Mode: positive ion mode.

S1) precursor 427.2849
81.070 12 C6H9+
95.086 19 C7H11+
105.070 19 C8H9+
107.085 13 C8H11+
109.101 14 C8H13+
119.086 18 C9H11+
135.117 12 C10H15+
161.133 43 C12H17+
168.102 24
182.118 14
185.132 12 C14H17+
189.128 12 C13H17O+
194.118 17
213.128 23 C15H17O+
214.108 55
321.256 12
349.253 81 C25H33O+ (loss of C2H6O3)
350.256 16
367.263 100 C25H35O2+ (loss of C2H4O2)
368.266 16
410.268 20
427.280 12 precursor
Assignment: The ion is C27H39O4+. (p = 0.99). Observed at 564 s.

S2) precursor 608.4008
58.065 22 C3H8N+
86.060 13 C4H8NO+
100.112 19 C6H14N+
114.055 48 C5H8NO2+
157.097 41 C7H13N2O2+
175.108 14 C7H15N2O3+
194.118 100 C11H16NO2+
212.128 12 C11H18NO3+
213.160 11 C11H21N2O2+
255.171 8 C13H23N2O3+
271.166 16 C13H23N2O4+
283.165 8 C14H23N2O4+
340.223 14 C17H30N3O4+
368.256 15
412.157 17
453.307 73 C23H41N4O5+ (loss of C8H13NO2)
454.309 9
465.131 31
481.302 61 C24H41N4O6+ (loss of C7H13NO)
482.306 7
495.268 6
608.401 41 precursor
Assignment: Likely formula C31H53N5O7 ([M+H]+, ion C31H54N5O7+). (p = 0.99). Observed at 564 s.
Chance of each structure for C31H53N5O7 [M+H]+: CCC(C)C1NC(=O)C2CCCN2C(=O)C(C(C)CC)OC(=O)CCNC(=O)C(C)N(C)C(=O)C(C(C)CC)N(C)C1=O, p=0.07 | CCC(C)C1N=C(O)C2CCCN2C(=O)C(CC(C)C)OC(=O)CCN=C(O)C(C)N(C)C(=O)C(C(C)CC)N(C)C1=O, p=0.06 | none of these, p=0.87

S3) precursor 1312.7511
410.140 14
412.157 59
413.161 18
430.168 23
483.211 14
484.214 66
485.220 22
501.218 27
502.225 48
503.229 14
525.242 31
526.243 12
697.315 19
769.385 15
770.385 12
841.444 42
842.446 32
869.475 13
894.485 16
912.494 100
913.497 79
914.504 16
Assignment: Not annotated. Observed at 567 s.

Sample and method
Instrument: Q Exactive
Method: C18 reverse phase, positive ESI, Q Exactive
Run type: blank
Project: Chemical and Genetic Fungal Diversity
